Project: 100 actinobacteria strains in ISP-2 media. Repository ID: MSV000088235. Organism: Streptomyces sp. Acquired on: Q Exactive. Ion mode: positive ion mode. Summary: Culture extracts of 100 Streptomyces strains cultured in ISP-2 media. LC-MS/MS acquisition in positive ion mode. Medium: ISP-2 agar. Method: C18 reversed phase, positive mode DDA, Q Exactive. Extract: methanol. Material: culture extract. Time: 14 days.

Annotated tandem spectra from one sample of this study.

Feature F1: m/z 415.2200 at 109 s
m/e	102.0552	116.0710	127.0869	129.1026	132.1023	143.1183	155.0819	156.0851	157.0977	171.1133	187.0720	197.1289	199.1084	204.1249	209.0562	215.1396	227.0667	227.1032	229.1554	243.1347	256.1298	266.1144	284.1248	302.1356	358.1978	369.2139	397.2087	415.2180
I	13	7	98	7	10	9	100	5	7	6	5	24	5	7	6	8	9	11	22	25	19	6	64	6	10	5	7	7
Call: Ion C18H31N4O7+, likely [M+H]+ of C18H30N4O7; structure open. Confidence 0.99.
Peaks:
102.0552 C4H8NO2+
116.0710 C5H10NO2+
127.0869 C6H11N2O+
129.1026 C6H13N2O+
132.1023 C6H14NO2+
143.1183 C7H15N2O+
155.0819 C7H11N2O2+
157.0977 C7H13N2O2+
171.1133 C8H15N2O2+
187.0720 C7H11N2O4+
197.1289 C10H17N2O2+
199.1084 C9H15N2O3+
209.0562 C9H9N2O4+
215.1396 C10H19N2O3+
227.0667 C9H11N2O5+
227.1032 C10H15N2O4+
229.1554 C11H21N2O3+
243.1347 C11H19N2O4+
256.1298 C11H18N3O4+
266.1144 C12H16N3O4+
284.1248 C12H18N3O5+
302.1356 C12H20N3O6+
358.1978 C16H28N3O6+
369.2139 C17H29N4O5+
397.2087 C18H29N4O6+
415.2180 C18H31N4O7+ precursor

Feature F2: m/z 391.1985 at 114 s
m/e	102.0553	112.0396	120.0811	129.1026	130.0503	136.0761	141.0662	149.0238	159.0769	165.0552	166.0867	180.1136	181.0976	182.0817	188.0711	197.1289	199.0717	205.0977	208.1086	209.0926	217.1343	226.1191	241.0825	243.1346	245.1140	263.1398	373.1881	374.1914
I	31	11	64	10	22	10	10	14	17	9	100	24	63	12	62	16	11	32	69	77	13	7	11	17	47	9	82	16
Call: Ion C19H27N4O5+, likely [M+H]+ of C19H26N4O5; structure open. Confidence 0.98.
Peaks:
102.0553 C4H8NO2+
112.0396 C5H6NO2+
120.0811 C8H10N+
129.1026 C6H13N2O+
130.0503 C5H8NO3+
136.0761 C8H10NO+
141.0662 C6H9N2O2+
149.0238 C8H5O3+
159.0769 C6H11N2O3+
165.0552 C9H9O3+
166.0867 C9H12NO2+
180.1136 C9H14N3O+
181.0976 C9H13N2O2+
182.0817 C9H12NO3+
188.0711 C11H10NO2+
197.1289 C10H17N2O2+
199.0717 C8H11N2O4+
205.0977 C11H13N2O2+
208.1086 C10H14N3O2+
209.0926 C10H13N2O3+
217.1343 C13H17N2O+
226.1191 C10H16N3O3+
241.0825 C10H13N2O5+
243.1346 C11H19N2O4+
245.1140 C10H17N2O5+
263.1398 C14H19N2O3+
373.1881 C19H25N4O4+

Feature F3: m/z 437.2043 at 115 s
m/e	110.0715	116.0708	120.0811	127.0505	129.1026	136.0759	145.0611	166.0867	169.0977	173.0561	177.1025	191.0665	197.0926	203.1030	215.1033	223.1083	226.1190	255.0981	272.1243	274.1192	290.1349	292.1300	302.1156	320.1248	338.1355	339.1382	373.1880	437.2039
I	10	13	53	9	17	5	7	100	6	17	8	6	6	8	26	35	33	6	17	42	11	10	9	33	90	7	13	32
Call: Ion C20H29N4O7+, likely [M+H]+ of C20H28N4O7; structure open. Confidence 0.99.
Peaks:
110.0715 C5H8N3+
116.0708 C5H10NO2+
120.0811 C8H10N+
127.0505 C5H7N2O2+
129.1026 C6H13N2O+
136.0759 C8H10NO+
145.0611 C5H9N2O3+
166.0867 C9H12NO2+
169.0977 C8H13N2O2+
173.0561 C6H9N2O4+
177.1025 C10H13N2O+
191.0665 C6H11N2O5+
197.0926 C9H13N2O3+
203.1030 C8H15N2O4+
215.1033 C9H15N2O4+
223.1083 C11H15N2O3+
226.1190 C10H16N3O3+
255.0981 C11H15N2O5+
272.1243 C11H18N3O5+
274.1192 C14H16N3O3+
290.1349 C11H20N3O6+
292.1300 C14H18N3O4+
320.1248 C15H18N3O5+
338.1355 C15H20N3O6+
373.1880 C19H25N4O4+
437.2039 C20H29N4O7+ precursor

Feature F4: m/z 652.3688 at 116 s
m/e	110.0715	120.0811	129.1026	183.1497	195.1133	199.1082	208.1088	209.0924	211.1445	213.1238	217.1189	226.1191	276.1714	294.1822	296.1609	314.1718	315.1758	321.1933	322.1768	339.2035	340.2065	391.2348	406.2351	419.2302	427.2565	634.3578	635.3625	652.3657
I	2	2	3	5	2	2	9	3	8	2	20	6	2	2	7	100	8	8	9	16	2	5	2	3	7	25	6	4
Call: Ion C30H50N7O9+, likely [M+H]+ of C30H49N7O9; structure open. Confidence 0.95.
Candidates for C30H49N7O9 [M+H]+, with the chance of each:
CC(C)CC(NC(=O)C1CCCN1C(=O)C(N)CCC(N)=O)C(=O)N1CCCC1C(=O)N1CCCC1C(=O)NC(C(=O)O)C(C)O (in silico), p=16%
not listed, p=84%
Peaks:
183.1497 C10H19N2O+
208.1088 C10H14N3O2+
211.1445 C11H19N2O2+
226.1191 C10H16N3O3+
339.2035 C16H27N4O4+
634.3578 C30H48N7O8+
652.3657 C30H50N7O9+ precursor

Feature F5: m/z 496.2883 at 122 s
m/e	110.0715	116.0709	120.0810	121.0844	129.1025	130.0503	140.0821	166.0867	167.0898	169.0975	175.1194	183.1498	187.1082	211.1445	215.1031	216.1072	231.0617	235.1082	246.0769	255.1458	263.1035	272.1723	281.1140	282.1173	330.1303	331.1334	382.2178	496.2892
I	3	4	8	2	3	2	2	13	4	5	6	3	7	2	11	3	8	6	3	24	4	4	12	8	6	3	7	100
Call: Ion C22H38N7O6+, likely [M+H]+ of C22H37N7O6; structure open. Confidence 0.94.
Peaks:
110.0715 C5H8N3+
116.0709 C5H10NO2+
120.0810 C8H10N+
129.1025 C6H13N2O+
130.0503 C5H8NO3+
140.0821 C6H10N3O+
166.0867 C9H12NO2+
169.0975 C8H13N2O2+
175.1194 C6H15N4O2+
183.1498 C10H19N2O+
187.1082 C8H15N2O3+
211.1445 C11H19N2O2+
235.1082 C12H15N2O3+
255.1458 C11H19N4O3+
272.1723 C11H22N5O3+
281.1140 C13H17N2O5+
382.2178 C16H28N7O4+
496.2892 C22H38N7O6+ precursor

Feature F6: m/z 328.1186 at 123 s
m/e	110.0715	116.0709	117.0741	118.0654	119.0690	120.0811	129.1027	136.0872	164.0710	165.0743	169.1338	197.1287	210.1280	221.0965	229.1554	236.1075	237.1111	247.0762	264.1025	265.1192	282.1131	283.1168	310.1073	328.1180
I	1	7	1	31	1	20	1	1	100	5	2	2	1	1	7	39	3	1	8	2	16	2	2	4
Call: Ion C18H18NO5+, likely [M+H]+ of C18H17NO5; structure open. Class: Carboxylic acids and derivatives. Confidence 0.97.
Candidates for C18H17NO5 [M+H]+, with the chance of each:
O=C(O)C(Cc1ccccc1)NC(=O)C(C(=O)O)c1ccccc1 (in silico), p=10%
not listed, p=90%
Peaks:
116.0709 C5H10NO2+
118.0654 C8H8N+
120.0811 C8H10N+
164.0710 C9H10NO2+
236.1075 C16H14NO+
264.1025 C17H14NO2+
282.1131 C17H16NO3+
328.1180 C18H18NO5+ precursor

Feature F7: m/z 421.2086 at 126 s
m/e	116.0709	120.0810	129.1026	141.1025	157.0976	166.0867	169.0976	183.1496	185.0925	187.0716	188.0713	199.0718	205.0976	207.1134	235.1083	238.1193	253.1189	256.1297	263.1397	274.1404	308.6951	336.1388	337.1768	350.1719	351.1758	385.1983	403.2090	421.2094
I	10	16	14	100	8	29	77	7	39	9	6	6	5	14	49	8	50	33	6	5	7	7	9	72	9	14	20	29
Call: Ion C20H29N4O6+, likely [M+H]+ of C20H28N4O6; structure open. Confidence 0.97.
Candidates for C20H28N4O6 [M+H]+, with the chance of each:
CC(N)C(=O)N1CCCC1C(=O)NC(CO)C(=O)NC(Cc1ccccc1)C(=O)O (in silico), p=22%
not listed, p=78%
Peaks:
116.0709 C5H10NO2+
120.0810 C8H10N+
129.1026 C6H13N2O+
141.1025 C7H13N2O+
157.0976 C7H13N2O2+
166.0867 C9H12NO2+
169.0976 C8H13N2O2+
183.1496 C10H19N2O+
185.0925 C8H13N2O3+
187.0716 C7H11N2O4+
188.0713 C11H10NO2+
199.0718 C8H11N2O4+
205.0976 C11H13N2O2+
207.1134 C11H15N2O2+
235.1083 C12H15N2O3+
238.1193 C11H16N3O3+
253.1189 C12H17N2O4+
256.1297 C11H18N3O4+
263.1397 C14H19N2O3+
274.1404 C11H20N3O5+
337.1768 C17H25N2O5+
350.1719 C17H24N3O5+
421.2094 C20H29N4O6+ precursor

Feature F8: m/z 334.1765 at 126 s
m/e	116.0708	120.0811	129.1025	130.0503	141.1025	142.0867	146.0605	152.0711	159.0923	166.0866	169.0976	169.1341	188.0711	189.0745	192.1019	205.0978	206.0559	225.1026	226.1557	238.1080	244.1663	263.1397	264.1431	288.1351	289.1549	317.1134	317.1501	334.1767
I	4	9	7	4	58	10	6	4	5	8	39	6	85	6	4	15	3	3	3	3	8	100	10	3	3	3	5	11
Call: Ion C17H24N3O4+, likely [M+H]+ of C17H23N3O4; structure open. Confidence 0.96.
Peaks:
116.0708 C5H10NO2+
120.0811 C8H10N+
129.1025 C6H13N2O+
130.0503 C5H8NO3+
141.1025 C7H13N2O+
142.0867 C7H12NO2+
146.0605 C9H8NO+
152.0711 C8H10NO2+
159.0923 C10H11N2+
166.0866 C9H12NO2+
169.0976 C8H13N2O2+
169.1341 C9H17N2O+
188.0711 C11H10NO2+
205.0978 C11H13N2O2+
263.1397 C14H19N2O3+
317.1501 C17H21N2O4+
334.1767 C17H24N3O4+ precursor

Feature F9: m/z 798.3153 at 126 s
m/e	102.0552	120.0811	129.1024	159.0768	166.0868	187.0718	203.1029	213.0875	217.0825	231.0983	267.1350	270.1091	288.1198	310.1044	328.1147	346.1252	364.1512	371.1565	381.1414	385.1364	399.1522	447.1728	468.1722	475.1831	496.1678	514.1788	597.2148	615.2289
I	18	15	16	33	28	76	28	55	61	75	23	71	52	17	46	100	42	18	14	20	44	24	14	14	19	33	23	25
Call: Ion C33H48N7O16+, likely [M+H]+ of C33H47N7O16; structure open. Confidence 0.98.
Peaks:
102.0552 C4H8NO2+
120.0811 C8H10N+
129.1024 C6H13N2O+
159.0768 C6H11N2O3+
166.0868 C9H12NO2+
381.1414 C16H21N4O7+
385.1364 C15H21N4O8+
399.1522 C16H23N4O8+

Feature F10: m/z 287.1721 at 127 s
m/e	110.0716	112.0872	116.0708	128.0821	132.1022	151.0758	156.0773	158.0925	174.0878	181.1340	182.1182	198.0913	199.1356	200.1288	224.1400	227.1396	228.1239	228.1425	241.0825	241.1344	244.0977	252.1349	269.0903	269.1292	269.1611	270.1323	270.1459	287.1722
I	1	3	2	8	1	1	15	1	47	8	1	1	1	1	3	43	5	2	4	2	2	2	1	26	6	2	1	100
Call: Ion C12H23N4O4+, likely [M+H]+ of C12H22N4O4; structure open. Confidence 0.94.
Peaks:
112.0872 C5H10N3+
116.0708 C5H10NO2+
128.0821 C5H10N3O+
156.0773 C6H10N3O2+
174.0878 C6H12N3O3+
181.1340 C10H17N2O+
224.1400 C11H18N3O2+
227.1396 C11H19N2O3+
228.1239 C11H18NO4+
269.1611 C12H21N4O3+
287.1722 C12H23N4O4+ precursor

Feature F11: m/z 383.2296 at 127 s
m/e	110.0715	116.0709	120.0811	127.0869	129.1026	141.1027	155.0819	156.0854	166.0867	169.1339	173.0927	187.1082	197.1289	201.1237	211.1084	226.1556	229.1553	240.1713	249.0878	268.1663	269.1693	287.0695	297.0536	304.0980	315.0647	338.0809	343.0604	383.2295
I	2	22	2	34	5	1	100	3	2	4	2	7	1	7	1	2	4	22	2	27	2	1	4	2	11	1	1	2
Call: Ion C18H31N4O5+, likely [M+H]+ of C18H30N4O5; structure open. Class: Polypeptides. Confidence 0.97.
Candidates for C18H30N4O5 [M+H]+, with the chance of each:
CCC(C)C(NC(=O)C1CCCN1C(=O)CN)C(=O)N1CCCC1C(=O)O, p=16%
CC(C)CC(NC(=O)C1CCCN1C(=O)CN)C(=O)N1CCCC1C(=O)O (in silico), p=4%
not listed, p=80%
Peaks:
116.0709 C5H10NO2+
127.0869 C6H11N2O+
129.1026 C6H13N2O+
155.0819 C7H11N2O2+
187.1082 C8H15N2O3+
201.1237 C9H17N2O3+
240.1713 C12H22N3O2+
268.1663 C13H22N3O3+
383.2295 C18H31N4O5+ precursor

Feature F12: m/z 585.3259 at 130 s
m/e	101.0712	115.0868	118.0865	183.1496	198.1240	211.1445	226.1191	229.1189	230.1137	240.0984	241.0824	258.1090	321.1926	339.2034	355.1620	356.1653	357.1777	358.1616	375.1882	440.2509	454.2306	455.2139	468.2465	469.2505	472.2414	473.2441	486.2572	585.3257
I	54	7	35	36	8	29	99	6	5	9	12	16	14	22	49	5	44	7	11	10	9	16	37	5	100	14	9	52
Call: Ion C26H45N6O9+, likely [M+H]+ of C26H44N6O9; structure open. Confidence 1.00.
Candidates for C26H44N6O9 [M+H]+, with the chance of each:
CC(C)CC(N)C(=O)N1CCCC1C(=O)NC(CCC(N)=O)C(=O)NC(CCC(=O)O)C(=O)NC(C(=O)O)C(C)C (in silico), p=11%
CCC(C)C(N)C(=O)N1CCCC1C(=O)NC(CCC(N)=O)C(=O)NC(CCC(=O)O)C(=O)NC(C(=O)O)C(C)C (in silico), p=6%
not listed, p=83%
Peaks:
101.0712 C4H9N2O+
115.0868 C5H11N2O+
118.0865 C5H12NO2+
183.1496 C10H19N2O+
198.1240 C9H16N3O2+
211.1445 C11H19N2O2+
226.1191 C10H16N3O3+
230.1137 C9H16N3O4+
240.0984 C10H14N3O4+
258.1090 C10H16N3O5+
339.2034 C16H27N4O4+
355.1620 C15H23N4O6+
357.1777 C15H25N4O6+
358.1616 C15H24N3O7+
375.1882 C15H27N4O7+
440.2509 C20H34N5O6+
454.2306 C20H32N5O7+
455.2139 C20H31N4O8+
468.2465 C21H34N5O7+
472.2414 C20H34N5O8+
486.2572 C21H36N5O8+
585.3257 C26H45N6O9+ precursor

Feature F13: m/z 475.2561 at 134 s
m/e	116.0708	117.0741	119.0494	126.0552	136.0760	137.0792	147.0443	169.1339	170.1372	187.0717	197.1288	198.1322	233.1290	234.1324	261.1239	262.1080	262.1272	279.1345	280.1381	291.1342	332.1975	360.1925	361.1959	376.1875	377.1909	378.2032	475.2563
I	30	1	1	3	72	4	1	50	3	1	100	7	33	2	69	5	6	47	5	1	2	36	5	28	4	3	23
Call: Ion C24H35N4O6+, likely [M+H]+ of C24H34N4O6; structure open. Class: Polypeptides. Confidence 0.99.
Candidates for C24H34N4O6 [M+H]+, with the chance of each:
CC(C)C(N)C(=O)N1CCCC1C(=O)NC(Cc1ccc(O)cc1)C(=O)N1CCCC1C(=O)O (in silico), p=23%
not listed, p=77%
Peaks:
116.0708 C5H10NO2+
136.0760 C8H10NO+
169.1339 C9H17N2O+
197.1288 C10H17N2O2+
233.1290 C13H17N2O2+
261.1239 C14H17N2O3+
262.1080 C14H16NO4+
279.1345 C14H19N2O4+
360.1925 C19H26N3O4+
376.1875 C19H26N3O5+
475.2563 C24H35N4O6+ precursor

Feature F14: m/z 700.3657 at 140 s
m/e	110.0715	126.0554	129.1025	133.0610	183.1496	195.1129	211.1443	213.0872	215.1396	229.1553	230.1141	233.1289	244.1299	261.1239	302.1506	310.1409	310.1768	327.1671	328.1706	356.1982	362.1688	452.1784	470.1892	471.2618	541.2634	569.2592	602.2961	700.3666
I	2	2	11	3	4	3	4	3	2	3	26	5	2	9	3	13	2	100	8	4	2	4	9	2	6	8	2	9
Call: Ion C34H50N7O9+, likely [M+H]+ of C34H49N7O9; structure open. Confidence 0.98.
Peaks:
129.1025 C6H13N2O+
233.1289 C13H17N2O2+
261.1239 C14H17N2O3+
327.1671 C14H23N4O5+
470.1892 C19H28N5O9+
569.2592 C29H37N4O8+
700.3666 C34H50N7O9+ precursor

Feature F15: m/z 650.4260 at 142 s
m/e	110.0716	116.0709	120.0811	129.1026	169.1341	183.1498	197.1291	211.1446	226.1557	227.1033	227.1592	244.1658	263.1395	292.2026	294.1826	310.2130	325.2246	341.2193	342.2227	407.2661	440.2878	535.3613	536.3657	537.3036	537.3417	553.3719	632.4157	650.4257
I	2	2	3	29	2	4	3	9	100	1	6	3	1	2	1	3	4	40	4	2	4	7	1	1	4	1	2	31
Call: Ion C32H56N7O7+, likely [M+H]+ of C32H55N7O7; structure open. Class: Polypeptides. Confidence 1.00.
Peaks:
129.1026 C6H13N2O+
183.1498 C10H19N2O+
211.1446 C11H19N2O2+
226.1557 C11H20N3O2+
341.2193 C16H29N4O4+
650.4257 C32H56N7O7+ precursor

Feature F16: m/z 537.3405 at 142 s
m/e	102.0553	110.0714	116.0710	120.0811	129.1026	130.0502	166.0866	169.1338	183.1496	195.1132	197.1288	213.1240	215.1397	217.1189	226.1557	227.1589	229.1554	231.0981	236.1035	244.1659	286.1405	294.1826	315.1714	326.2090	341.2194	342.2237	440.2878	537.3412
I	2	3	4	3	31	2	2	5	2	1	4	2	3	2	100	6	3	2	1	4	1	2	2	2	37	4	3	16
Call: Ion C26H45N6O6+, likely [M+H]+ of C26H44N6O6; structure open. Confidence 0.99.
Candidates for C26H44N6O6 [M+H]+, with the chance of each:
CC(C)C(NC(=O)C1CCCN1)C(=O)N1CCCC1C(=O)NC(CCCCN)C(=O)N1CCCC1C(=O)O (in silico), p=17%
not listed, p=83%
Peaks:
129.1026 C6H13N2O+
169.1338 C9H17N2O+
197.1288 C10H17N2O2+
226.1557 C11H20N3O2+
244.1659 C11H22N3O3+
341.2194 C16H29N4O4+
537.3412 C26H45N6O6+ precursor

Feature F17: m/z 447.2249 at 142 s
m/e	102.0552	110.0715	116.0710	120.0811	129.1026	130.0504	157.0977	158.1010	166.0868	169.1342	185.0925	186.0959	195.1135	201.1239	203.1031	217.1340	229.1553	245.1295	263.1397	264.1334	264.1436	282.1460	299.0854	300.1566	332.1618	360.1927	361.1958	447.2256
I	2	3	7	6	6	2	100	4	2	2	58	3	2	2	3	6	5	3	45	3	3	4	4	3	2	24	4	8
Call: Ion C22H31N4O6+, likely [M+H]+ of C22H30N4O6; structure open. Confidence 1.00.
Candidates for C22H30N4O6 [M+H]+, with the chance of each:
NC(CO)C(=O)N1CCCC1C(=O)N1CCCC1C(=O)NC(Cc1ccccc1)C(=O)O (in silico), p=16%
not listed, p=84%
Peaks:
116.0710 C5H10NO2+
120.0811 C8H10N+
129.1026 C6H13N2O+
157.0977 C7H13N2O2+
185.0925 C8H13N2O3+
217.1340 C13H17N2O+
229.1553 C11H21N2O3+
263.1397 C14H19N2O3+
360.1927 C19H26N3O4+
447.2256 C22H31N4O6+ precursor

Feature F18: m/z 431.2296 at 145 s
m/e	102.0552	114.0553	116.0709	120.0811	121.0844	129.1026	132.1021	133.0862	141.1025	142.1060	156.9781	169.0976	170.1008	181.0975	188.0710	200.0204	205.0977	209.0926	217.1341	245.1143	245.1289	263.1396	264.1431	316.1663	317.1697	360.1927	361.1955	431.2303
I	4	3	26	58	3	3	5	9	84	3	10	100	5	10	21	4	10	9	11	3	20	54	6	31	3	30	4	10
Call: Ion C22H31N4O5+, likely [M+H]+ of C22H30N4O5; structure open. Confidence 0.97.
Candidates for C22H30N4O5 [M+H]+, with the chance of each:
CC(N)C(=O)N1CCCC1C(=O)NC(Cc1ccccc1)C(=O)N1CCCC1C(=O)O (in silico), p=22%
not listed, p=78%
Peaks:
102.0552 C4H8NO2+
116.0709 C5H10NO2+
120.0811 C8H10N+
132.1021 C6H14NO2+
141.1025 C7H13N2O+
169.0976 C8H13N2O2+
181.0975 C9H13N2O2+
188.0710 C11H10NO2+
205.0977 C11H13N2O2+
209.0926 C10H13N2O3+
217.1341 C13H17N2O+
245.1289 C14H17N2O2+
263.1396 C14H19N2O3+
316.1663 C17H22N3O3+
360.1927 C19H26N3O4+
431.2303 C22H31N4O5+ precursor

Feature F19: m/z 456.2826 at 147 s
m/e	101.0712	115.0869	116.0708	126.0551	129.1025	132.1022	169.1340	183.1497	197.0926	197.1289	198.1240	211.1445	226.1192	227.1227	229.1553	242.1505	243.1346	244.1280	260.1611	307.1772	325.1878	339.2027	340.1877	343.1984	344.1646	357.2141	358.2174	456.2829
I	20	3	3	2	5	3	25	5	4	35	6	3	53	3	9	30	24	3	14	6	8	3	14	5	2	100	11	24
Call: Ion C21H38N5O6+, likely [M+H]+ of C21H37N5O6; structure open. Confidence 0.98.
Candidates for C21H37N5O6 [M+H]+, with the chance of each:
CC(C)CC(NC(=O)C(CCC(N)=O)NC(=O)C1CCCN1C(=O)C(N)C(C)C)C(=O)O (in silico), p=15%
CCC(C)C(NC(=O)C(CCC(N)=O)NC(=O)C1CCCN1C(=O)C(N)C(C)C)C(=O)O (in silico), p=5%
not listed, p=80%
Peaks:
101.0712 C4H9N2O+
129.1025 C6H13N2O+
169.1340 C9H17N2O+
183.1497 C10H19N2O+
197.1289 C10H17N2O2+
198.1240 C9H16N3O2+
226.1192 C10H16N3O3+
229.1553 C11H21N2O3+
242.1505 C11H20N3O3+
243.1346 C11H19N2O4+
260.1611 C11H22N3O4+
307.1772 C15H23N4O3+
325.1878 C15H25N4O4+
340.1877 C16H26N3O5+
343.1984 C15H27N4O5+
357.2141 C16H29N4O5+
456.2829 C21H38N5O6+ precursor

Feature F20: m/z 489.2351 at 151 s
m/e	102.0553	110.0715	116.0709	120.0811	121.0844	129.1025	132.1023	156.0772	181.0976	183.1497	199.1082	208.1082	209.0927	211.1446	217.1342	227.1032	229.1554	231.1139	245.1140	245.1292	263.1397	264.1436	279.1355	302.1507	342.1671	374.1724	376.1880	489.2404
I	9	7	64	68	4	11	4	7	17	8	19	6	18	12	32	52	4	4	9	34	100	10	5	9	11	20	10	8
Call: Ion C24H33N4O7+, likely [M+H]+ of C24H32N4O7; structure open. Confidence 0.97.
Peaks:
102.0553 C4H8NO2+
110.0715 C5H8N3+
116.0709 C5H10NO2+
120.0811 C8H10N+
129.1025 C6H13N2O+
132.1023 C6H14NO2+
156.0772 C6H10N3O2+
181.0976 C9H13N2O2+
183.1497 C10H19N2O+
199.1082 C9H15N2O3+
208.1082 C10H14N3O2+
209.0927 C10H13N2O3+
211.1446 C11H19N2O2+
217.1342 C13H17N2O+
227.1032 C10H15N2O4+
229.1554 C11H21N2O3+
231.1139 C13H15N2O2+
245.1140 C10H17N2O5+
245.1292 C14H17N2O2+
263.1397 C14H19N2O3+
279.1355 C14H19N2O4+
302.1507 C16H20N3O3+
342.1671 C15H24N3O6+

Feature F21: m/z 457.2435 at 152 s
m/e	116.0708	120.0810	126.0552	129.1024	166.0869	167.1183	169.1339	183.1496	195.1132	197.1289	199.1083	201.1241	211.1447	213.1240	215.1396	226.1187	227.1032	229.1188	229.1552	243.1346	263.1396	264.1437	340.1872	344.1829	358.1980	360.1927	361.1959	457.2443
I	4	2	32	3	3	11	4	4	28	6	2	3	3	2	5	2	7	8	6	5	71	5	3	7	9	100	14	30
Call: Ion C24H33N4O5+, likely [M+H]+ of C24H32N4O5; structure open. Confidence 0.96.
Candidates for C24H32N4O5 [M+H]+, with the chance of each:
O=C(O)C(Cc1ccccc1)NC(=O)C1CCCN1C(=O)C1CCCN1C(=O)C1CCCN1 (in silico), p=21%
not listed, p=79%
Peaks:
116.0708 C5H10NO2+
126.0552 C6H8NO2+
167.1183 C9H15N2O+
169.1339 C9H17N2O+
183.1496 C10H19N2O+
195.1132 C10H15N2O2+
197.1289 C10H17N2O2+
215.1396 C10H19N2O3+
227.1032 C10H15N2O4+
229.1188 C10H17N2O4+
229.1552 C11H21N2O3+
243.1346 C11H19N2O4+
263.1396 C14H19N2O3+
360.1927 C19H26N3O4+
457.2443 C24H33N4O5+ precursor

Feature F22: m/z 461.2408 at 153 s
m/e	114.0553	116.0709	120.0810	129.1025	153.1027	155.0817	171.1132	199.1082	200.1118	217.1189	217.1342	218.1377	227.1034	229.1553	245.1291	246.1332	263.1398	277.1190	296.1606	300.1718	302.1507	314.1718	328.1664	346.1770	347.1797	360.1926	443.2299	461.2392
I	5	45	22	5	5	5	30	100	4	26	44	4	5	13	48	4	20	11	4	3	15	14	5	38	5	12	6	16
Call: Ion C23H33N4O6+, likely [M+H]+ of C23H32N4O6; structure open. Class: Polypeptides. Confidence 0.99.
Peaks:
114.0553 C5H8NO2+
116.0709 C5H10NO2+
120.0810 C8H10N+
129.1025 C6H13N2O+
153.1027 C8H13N2O+
155.0817 C7H11N2O2+
171.1132 C8H15N2O2+
199.1082 C9H15N2O3+
217.1189 C9H17N2O4+
217.1342 C13H17N2O+
227.1034 C10H15N2O4+
229.1553 C11H21N2O3+
245.1291 C14H17N2O2+
263.1398 C14H19N2O3+
277.1190 C14H17N2O4+
296.1606 C14H22N3O4+
302.1507 C16H20N3O3+
314.1718 C14H24N3O5+
328.1664 C18H22N3O3+
346.1770 C18H24N3O4+
360.1926 C19H26N3O4+
443.2299 C23H31N4O5+
461.2392 C23H33N4O6+ precursor
